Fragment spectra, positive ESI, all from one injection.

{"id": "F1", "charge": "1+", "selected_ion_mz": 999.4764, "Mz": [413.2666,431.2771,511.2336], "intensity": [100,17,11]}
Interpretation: Ion formula C48H80NaO16S2+; adduct and structure open. Estimated probability 0.99. It comes off at 6.1 min.
Fragment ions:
413.2666 = C24H38NaO4+

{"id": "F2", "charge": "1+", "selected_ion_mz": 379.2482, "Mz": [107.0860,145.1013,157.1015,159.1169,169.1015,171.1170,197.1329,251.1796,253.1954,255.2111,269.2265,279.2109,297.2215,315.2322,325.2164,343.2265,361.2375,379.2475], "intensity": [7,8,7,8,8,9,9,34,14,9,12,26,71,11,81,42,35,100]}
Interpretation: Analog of 3a-7,12-diketo-cholanic-acid (CC(CCC(=O)O)C1CCC2C3C(=O)CC4CC(O)CCC4(C)C3CC(=O)C12C); mass difference -26.0157, -C2H2. That gives C22H34O5 ([M+H]+). The scaffold is a hypothesis. It comes off at 6.2 min.
Fragment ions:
379.2475 = precursor
361.2375 = C22H33O4+ loss of H2O
343.2265 = C22H31O3+ loss of 2 H2O
325.2164 = C22H29O2+ loss of 3 H2O
315.2322 = C21H31O2+ loss of CH2O2 + H2O
297.2215 = C21H29O+ loss of CH6O4
279.2109 = C21H27+
197.1329 = C15H17+
171.1170 = C13H15+
169.1015 = C13H13+
159.1169 = C12H15+
157.1015 = C12H13+
145.1013 = C11H13+
107.0860 = C8H11+

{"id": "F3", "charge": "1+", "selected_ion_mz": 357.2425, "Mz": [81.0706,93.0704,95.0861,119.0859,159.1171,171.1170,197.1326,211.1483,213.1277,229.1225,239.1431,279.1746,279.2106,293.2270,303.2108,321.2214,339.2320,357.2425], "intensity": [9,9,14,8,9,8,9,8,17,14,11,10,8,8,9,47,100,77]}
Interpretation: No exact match. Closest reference: 12-Ketolithocholic acid, CC(CCC(=O)O)C1CCC2C3CCC4CC(O)CCC4(C)C3CC(=O)C12C ([M+H-H2O]+ 373.2737), shifted by -16.0313 (-CH4). Ion formula C23H33O3+. The scaffold is a hypothesis. It comes off at 6.2 min.
Fragment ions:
357.2425 = precursor
339.2320 = C23H31O2+ loss of H2O
321.2214 = C23H29O+ loss of 2 H2O
303.2108 = C23H27+ loss of 3 H2O
293.2270 = C22H29+ loss of CH2O2 + H2O
279.2106 = C21H27+ loss of C2H6O3
239.1431 = C17H19O+
213.1277 = C15H17O+
211.1483 = C16H19+
197.1326 = C15H17+
171.1170 = C13H15+
159.1171 = C12H15+
119.0859 = C9H11+
95.0861 = C7H11+
93.0704 = C7H9+
81.0706 = C6H9+

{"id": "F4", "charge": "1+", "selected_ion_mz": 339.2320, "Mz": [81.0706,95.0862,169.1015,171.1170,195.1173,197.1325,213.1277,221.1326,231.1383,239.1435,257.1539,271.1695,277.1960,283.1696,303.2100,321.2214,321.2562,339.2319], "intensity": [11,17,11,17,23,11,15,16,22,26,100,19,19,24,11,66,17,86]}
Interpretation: Best ion formula, uncertain: C23H31O2+. Estimated probability 0.81. It comes off at 6.2 min.
Fragment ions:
339.2319 = precursor
321.2214 = C23H29O+ loss of H2O
303.2100 = C23H27+ loss of 2 H2O
283.1696 = C19H23O2+ loss of C4H8
277.1960 = C21H25+ loss of C2H6O2
271.1695 = C18H23O2+ loss of C5H8
257.1539 = C17H21O2+ loss of C6H10
239.1435 = C17H19O+
231.1383 = C15H19O2+
221.1326 = C17H17+
213.1277 = C15H17O+
197.1325 = C15H17+
195.1173 = C15H15+
171.1170 = C13H15+
169.1015 = C13H13+
95.0862 = C7H11+
81.0706 = C6H9+

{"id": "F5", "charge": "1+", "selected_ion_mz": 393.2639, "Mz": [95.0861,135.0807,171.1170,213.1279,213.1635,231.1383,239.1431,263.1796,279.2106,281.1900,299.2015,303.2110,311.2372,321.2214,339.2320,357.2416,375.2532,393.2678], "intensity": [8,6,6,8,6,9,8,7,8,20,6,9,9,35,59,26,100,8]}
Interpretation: Ion formula C23H37O5+; adduct and structure open. Estimated probability 1.00. It comes off at 6.2 min.
Fragment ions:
393.2678 = precursor
375.2532 = C23H35O4+ loss of H2O
357.2416 = C23H33O3+ loss of 2 H2O
339.2320 = C23H31O2+ loss of 3 H2O
321.2214 = C23H29O+ loss of H8O4
311.2372 = C22H31O+ loss of CH6O4
303.2110 = C23H27+ loss of H10O5
299.2015 = C20H27O2+ loss of C3H10O3
281.1900 = C20H25O+
279.2106 = C21H27+
263.1796 = C20H23+
231.1383 = C15H19O2+
213.1635 = C16H21+
213.1279 = C15H17O+
171.1170 = C13H15+
135.0807 = C9H11O+
95.0861 = C7H11+

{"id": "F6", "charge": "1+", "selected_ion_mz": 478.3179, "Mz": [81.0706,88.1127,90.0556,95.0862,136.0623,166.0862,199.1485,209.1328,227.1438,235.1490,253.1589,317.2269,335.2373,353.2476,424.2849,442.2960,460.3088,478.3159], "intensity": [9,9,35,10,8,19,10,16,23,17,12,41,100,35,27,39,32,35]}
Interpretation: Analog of Ala-aMCA (CC(NC(=O)CCC(C)C1CCC2C3C(O)C(O)C4CC(O)CCC4(C)C3CCC12C)C(=O)O); mass difference -2.0157, -H2. That gives C27H43NO6 ([M+H]+). Treat the relationship as a lead only. It comes off at 6.3 min.
Fragment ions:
478.3159 = precursor
460.3088 = C27H42NO5+ loss of H2O
442.2960 = C27H40NO4+ loss of 2 H2O
424.2849 = C27H38NO3+ loss of 3 H2O
353.2476 = C24H33O2+
335.2373 = C24H31O+
317.2269 = C24H29+
235.1490 = C18H19+
227.1438 = C16H19O+
209.1328 = C16H17+
199.1485 = C15H19+
95.0862 = C7H11+
90.0556 = C3H8NO2+
81.0706 = C6H9+

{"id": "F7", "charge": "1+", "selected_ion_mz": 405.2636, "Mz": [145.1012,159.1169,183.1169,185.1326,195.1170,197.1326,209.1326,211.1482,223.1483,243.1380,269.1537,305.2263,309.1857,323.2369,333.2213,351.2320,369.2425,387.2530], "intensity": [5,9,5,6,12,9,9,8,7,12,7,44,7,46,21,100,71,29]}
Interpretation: [M+H]+ of 3a-7,12-diketo-cholanic-acid (C24H36O5); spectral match. CC(CCC(=O)O)C1CCC2C3C(=O)CC4CC(O)CCC4(C)C3CC(=O)C12C. Class: Lipids and lipid-like molecules / Steroids and steroid derivatives. It comes off at 6.4 min.
Fragment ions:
387.2530 = C24H35O4+ loss of H2O
369.2425 = C24H33O3+ loss of 2 H2O
351.2320 = C24H31O2+ loss of 3 H2O
333.2213 = C24H29O+ loss of H8O4
323.2369 = C23H31O+ loss of CH6O4
309.1857 = C21H25O2+ loss of C3H12O3
305.2263 = C23H29+
243.1380 = C16H19O2+
211.1482 = C16H19+
209.1326 = C16H17+
197.1326 = C15H17+
195.1170 = C15H15+
185.1326 = C14H17+
183.1169 = C14H15+
159.1169 = C12H15+
145.1012 = C11H13+

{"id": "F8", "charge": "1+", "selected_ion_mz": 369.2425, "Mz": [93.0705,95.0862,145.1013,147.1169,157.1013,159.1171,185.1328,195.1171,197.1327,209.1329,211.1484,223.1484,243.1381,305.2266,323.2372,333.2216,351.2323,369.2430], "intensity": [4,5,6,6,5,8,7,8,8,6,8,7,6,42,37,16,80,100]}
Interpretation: Ion formula C24H33O3+; adduct and structure open. Class: Steroids and steroid derivatives. May be an in-source fragment. Estimated probability 1.00. May be an in-source fragment of F7. It comes off at 6.4 min.
Fragment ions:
369.2430 = precursor
351.2323 = C24H31O2+ loss of H2O
333.2216 = C24H29O+ loss of 2 H2O
323.2372 = C23H31O+ loss of CH2O2
305.2266 = C23H29+ loss of CH2O2 + H2O
243.1381 = C16H19O2+
223.1484 = C17H19+
211.1484 = C16H19+
209.1329 = C16H17+
197.1327 = C15H17+
195.1171 = C15H15+
185.1328 = C14H17+
159.1171 = C12H15+
157.1013 = C12H13+
147.1169 = C11H15+
145.1013 = C11H13+
95.0862 = C7H11+
93.0705 = C7H9+

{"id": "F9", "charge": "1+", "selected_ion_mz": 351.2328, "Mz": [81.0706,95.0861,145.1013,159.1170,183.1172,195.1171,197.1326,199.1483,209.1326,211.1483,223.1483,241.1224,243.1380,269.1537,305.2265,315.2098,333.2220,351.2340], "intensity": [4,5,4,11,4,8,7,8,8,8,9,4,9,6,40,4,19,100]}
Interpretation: Ion formula C24H31O2+; adduct and structure open. Class: Steroids and steroid derivatives. May be an in-source fragment. Estimated probability 1.00. May be an in-source fragment of F7. It comes off at 6.4 min.
Fragment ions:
351.2340 = precursor
333.2220 = C24H29O+ loss of H2O
315.2098 = C24H27+ loss of 2 H2O
305.2265 = C23H29+ loss of CH2O2
269.1537 = C18H21O2+ loss of C6H10
243.1380 = C16H19O2+
241.1224 = C16H17O2+
223.1483 = C17H19+
211.1483 = C16H19+
209.1326 = C16H17+
199.1483 = C15H19+
197.1326 = C15H17+
195.1171 = C15H15+
183.1172 = C14H15+
159.1170 = C12H15+
145.1013 = C11H13+
95.0861 = C7H11+
81.0706 = C6H9+

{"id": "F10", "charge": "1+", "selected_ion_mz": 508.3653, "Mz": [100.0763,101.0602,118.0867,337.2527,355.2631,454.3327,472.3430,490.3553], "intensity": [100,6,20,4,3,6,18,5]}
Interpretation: C29H50NO6+; most likely C29H49NO6 as [M+H]+. No structure assigned. Class: Steroids and steroid derivatives. Estimated probability 0.97. It comes off at 6.4 min.
Fragment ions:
490.3553 = C29H48NO5+ loss of H2O
472.3430 = C29H46NO4+ loss of 2 H2O
454.3327 = C29H44NO3+ loss of 3 H2O
118.0867 = C5H12NO2+
101.0602 = C5H9O2+
100.0763 = C5H10NO+

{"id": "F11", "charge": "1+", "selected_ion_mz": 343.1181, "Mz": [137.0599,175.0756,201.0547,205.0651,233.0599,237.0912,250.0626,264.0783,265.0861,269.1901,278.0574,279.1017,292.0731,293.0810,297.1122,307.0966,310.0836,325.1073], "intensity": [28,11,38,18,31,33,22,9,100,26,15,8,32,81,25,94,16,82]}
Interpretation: Ion formula C19H19O6+; adduct and structure open. Estimated probability 1.00. It comes off at 6.5 min.
Fragment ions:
325.1073 = C19H17O5+ loss of H2O
310.0836 = C18H14O5+•
307.0966 = C19H15O4+ loss of 2 H2O
297.1122 = C18H17O4+ loss of CH2O2
293.0810 = C18H13O4+ loss of CH6O2
292.0731 = C18H12O4+•
279.1017 = C18H15O3+ loss of CH2O2 + H2O
278.0574 = C17H10O4+•
265.0861 = C17H13O3+ loss of C2H6O3
250.0626 = C16H10O3+•
237.0912 = C16H13O2+
233.0599 = C16H9O2+
205.0651 = C15H9O+
201.0547 = C12H9O3+
175.0756 = C11H11O2+
137.0599 = C8H9O2+

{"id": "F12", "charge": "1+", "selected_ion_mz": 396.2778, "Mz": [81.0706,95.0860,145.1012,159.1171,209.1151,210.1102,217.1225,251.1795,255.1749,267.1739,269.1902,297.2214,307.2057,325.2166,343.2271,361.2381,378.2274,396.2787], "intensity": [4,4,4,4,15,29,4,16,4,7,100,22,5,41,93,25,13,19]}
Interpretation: Unassigned. It comes off at 6.5 min.

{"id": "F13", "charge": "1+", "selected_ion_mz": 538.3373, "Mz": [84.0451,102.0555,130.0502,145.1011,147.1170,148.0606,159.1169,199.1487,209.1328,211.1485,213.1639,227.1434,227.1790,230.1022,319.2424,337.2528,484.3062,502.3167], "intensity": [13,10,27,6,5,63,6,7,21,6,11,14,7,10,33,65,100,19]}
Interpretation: Neutral formula C29H47NO8 ([M+H]+); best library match Glu-CA, SMILES N(C(=O)CCC(C)C1CCC2C3C(O)CC4CC(O)CCC4(C)C3CC(O)C12C)C(CCC(=O)O)C(=O)O. It comes off at 6.5 min.
Fragment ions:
502.3167 = C29H44NO6+ loss of 2 H2O
484.3062 = C29H42NO5+ loss of 3 H2O
230.1022 = C10H16NO5+ from *C(C)CCC(=O)NC(CCC(=O)O)C(=O)O
227.1790 = C17H23+
227.1434 = C16H19O+
213.1639 = C16H21+
211.1485 = C16H19+
209.1328 = C16H17+
199.1487 = C15H19+
159.1169 = C12H15+
148.0606 = C5H10NO4+ from *NC(CCC(=O)O)C(=O)O
147.1170 = C11H15+
145.1011 = C11H13+
130.0502 = C5H8NO3+
102.0555 = C4H8NO2+
84.0451 = C4H6NO+

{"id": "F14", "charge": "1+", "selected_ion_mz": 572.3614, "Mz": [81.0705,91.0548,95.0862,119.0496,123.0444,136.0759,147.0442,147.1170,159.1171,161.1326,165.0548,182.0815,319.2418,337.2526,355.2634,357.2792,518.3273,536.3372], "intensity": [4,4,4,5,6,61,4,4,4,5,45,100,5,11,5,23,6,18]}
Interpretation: C33H50NO7+; most likely C33H49NO7 as [M+H]+. No structure assigned. Estimated probability 0.98. It comes off at 6.6 min.
Fragment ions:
536.3372 = C33H46NO5+ loss of 2 H2O
518.3273 = C33H44NO4+ loss of 3 H2O
357.2792 = C24H37O2+
355.2634 = C24H35O2+
337.2526 = C24H33O+
319.2418 = C24H31+
182.0815 = C9H12NO3+
165.0548 = C9H9O3+
161.1326 = C12H17+
159.1171 = C12H15+
147.0442 = C9H7O2+
136.0759 = C8H10NO+
123.0444 = C7H7O2+
119.0496 = C8H7O+
95.0862 = C7H11+

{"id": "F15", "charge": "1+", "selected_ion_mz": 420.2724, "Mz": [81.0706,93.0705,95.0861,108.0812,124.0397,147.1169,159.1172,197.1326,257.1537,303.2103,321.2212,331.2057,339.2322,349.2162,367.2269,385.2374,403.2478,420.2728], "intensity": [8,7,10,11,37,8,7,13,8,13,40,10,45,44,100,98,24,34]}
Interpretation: Ion formula C24H38NO5+; adduct and structure open. Class: Steroids and steroid derivatives. Estimated probability 1.00. It comes off at 6.6 min.
Fragment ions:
420.2728 = precursor
403.2478 = C24H35O5+ loss of NH3
385.2374 = C24H33O4+ loss of H2O + NH3
367.2269 = C24H31O3+ loss of 2 H2O + NH3
349.2162 = C24H29O2+ loss of H9NO3
339.2322 = C23H31O2+ loss of CH7NO3
331.2057 = C24H27O+ loss of H11NO4
321.2212 = C23H29O+ loss of CH9NO4
303.2103 = C23H27+
257.1537 = C17H21O2+
197.1326 = C15H17+
159.1172 = C12H15+
147.1169 = C11H15+
95.0861 = C7H11+
93.0705 = C7H9+
81.0706 = C6H9+

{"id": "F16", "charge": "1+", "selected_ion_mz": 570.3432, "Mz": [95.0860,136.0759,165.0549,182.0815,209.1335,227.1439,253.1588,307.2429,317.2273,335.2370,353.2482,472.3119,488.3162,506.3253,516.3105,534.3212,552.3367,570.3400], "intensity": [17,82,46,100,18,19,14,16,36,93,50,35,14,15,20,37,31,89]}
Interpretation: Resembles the [M+H-H2O]+ spectrum of Tyr-CA (CC(CCC(=O)NC(Cc1ccc(O)cc1)C(=O)O)C1CCC2C3C(O)CC4CC(O)CCC4(C)C3CC(O)C12C, m/z 554.3476); the precursor differs by +O. That gives C33H48NO7+. The scaffold is a hypothesis. It comes off at 6.6 min.
Fragment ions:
570.3400 = precursor
534.3212 = C33H44NO5+ loss of 2 H2O
488.3162 = C32H42NO3+ loss of CH6O4
353.2482 = C24H33O2+
335.2370 = C24H31O+
253.1588 = C18H21O+
227.1439 = C16H19O+
209.1335 = C16H17+
182.0815 = C9H12NO3+
165.0549 = C9H9O3+
136.0759 = C8H10NO+
95.0860 = C7H11+

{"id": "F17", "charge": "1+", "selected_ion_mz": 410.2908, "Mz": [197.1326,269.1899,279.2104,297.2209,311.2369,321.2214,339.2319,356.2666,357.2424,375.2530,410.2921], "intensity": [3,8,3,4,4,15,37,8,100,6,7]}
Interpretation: C23H40NO5+; most likely C23H36O5 as [M+NH4]+. No structure assigned. Class: Steroids and steroid derivatives. Estimated probability 0.92. It comes off at 6.6 min.
Possible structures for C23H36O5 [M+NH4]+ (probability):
CC(CC(=O)O)C1CCC2C3C(O)CC4CC(=O)CCC4(C)C3CC(O)C12C 37%
CC12CCC(=O)CC1CC(O)C1C2CC(O)C2(C)C(CCCC(=O)O)CCC12 7%
CC(CCC(=O)O)C1CCC2C3C(O)CC4CC(O)CCC4(C)C3CC3OC312 6%
20,22-dihydrodigoxigenin, CC12CCC(O)CC1CCC1C2CC(O)C2(C)C(C3COC(=O)C3)CCC12O 4%
something else 46%
Fragment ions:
410.2921 = precursor
375.2530 = C23H35O4+ loss of H2O + NH3
357.2424 = C23H33O3+ loss of 2 H2O + NH3
339.2319 = C23H31O2+ loss of H9NO3
321.2214 = C23H29O+ loss of H11NO4
311.2369 = C22H31O+ loss of CH9NO4

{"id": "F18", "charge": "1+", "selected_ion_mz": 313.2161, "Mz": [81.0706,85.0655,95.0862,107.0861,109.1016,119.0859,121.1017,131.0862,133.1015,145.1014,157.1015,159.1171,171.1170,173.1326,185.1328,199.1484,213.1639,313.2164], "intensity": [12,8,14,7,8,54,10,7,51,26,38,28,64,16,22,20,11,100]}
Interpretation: Best ion formula, uncertain: C21H29O2+. Estimated probability 0.81. It comes off at 6.6 min.
Fragment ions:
313.2164 = precursor
213.1639 = C16H21+
199.1484 = C15H19+
185.1328 = C14H17+
173.1326 = C13H17+
171.1170 = C13H15+
159.1171 = C12H15+
157.1015 = C12H13+
145.1014 = C11H13+
133.1015 = C10H13+
131.0862 = C10H11+
121.1017 = C9H13+
119.0859 = C9H11+
109.1016 = C8H13+
107.0861 = C8H11+
95.0862 = C7H11+
85.0655 = C5H9O+
81.0706 = C6H9+

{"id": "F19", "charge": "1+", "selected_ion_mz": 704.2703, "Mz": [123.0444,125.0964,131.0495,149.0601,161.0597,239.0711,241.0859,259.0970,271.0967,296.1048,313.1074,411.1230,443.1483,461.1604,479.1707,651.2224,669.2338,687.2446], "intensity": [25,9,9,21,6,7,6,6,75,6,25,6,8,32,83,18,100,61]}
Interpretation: C38H42NO12+; most likely C38H38O12 as [M+NH4]+. No structure assigned. Class: Furanoid lignans. Estimated probability 0.98. It comes off at 6.6 min.
Possible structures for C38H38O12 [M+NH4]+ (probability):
COc1cc(CC2C(=O)OCC2Cc2ccc(O)c(O)c2)cc(-c2cc(CC3C(=O)OCC3Cc3ccc(O)c(O)c3)cc(OC)c2O)c1O (in silico) 15%
something else 85%
Fragment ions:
687.2446 = C38H39O12+ loss of NH3
669.2338 = C38H37O11+ loss of H2O + NH3
651.2224 = C38H35O10+ loss of 2 H2O + NH3
479.1707 = C27H27O8+
461.1604 = C27H25O7+
443.1483 = C27H23O6+
411.1230 = C26H19O5+
313.1074 = C18H17O5+
271.0967 = C16H15O4+
259.0970 = C15H15O4+
241.0859 = C15H13O3+
239.0711 = C15H11O3+
161.0597 = C10H9O2+
149.0601 = C9H9O2+
131.0495 = C9H7O+
125.0964 = C8H13O+
123.0444 = C7H7O2+

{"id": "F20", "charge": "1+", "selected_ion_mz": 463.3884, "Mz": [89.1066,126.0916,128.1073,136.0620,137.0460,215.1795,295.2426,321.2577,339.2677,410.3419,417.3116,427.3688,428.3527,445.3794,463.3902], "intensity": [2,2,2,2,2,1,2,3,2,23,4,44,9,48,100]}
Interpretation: C28H51N2O3+; most likely C28H50N2O3 as [M+H]+. No structure assigned. Class: Steroids and steroid derivatives. Estimated probability 0.93. It comes off at 6.7 min.
Fragment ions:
463.3902 = precursor
445.3794 = C28H49N2O2+ loss of H2O
428.3527 = C28H46NO2+ loss of H2O + NH3
427.3688 = C28H47N2O+ loss of 2 H2O
410.3419 = C28H44NO+ loss of 2 H2O + NH3
128.1073 = C7H14NO+
89.1066 = C4H13N2+

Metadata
Species: Mus musculus
MS platform: Q Exactive
Study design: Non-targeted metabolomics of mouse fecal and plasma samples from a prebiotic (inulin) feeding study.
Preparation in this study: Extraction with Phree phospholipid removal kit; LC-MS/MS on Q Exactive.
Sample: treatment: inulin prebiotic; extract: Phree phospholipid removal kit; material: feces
Title: Plasma and Fecal Samples
Accession: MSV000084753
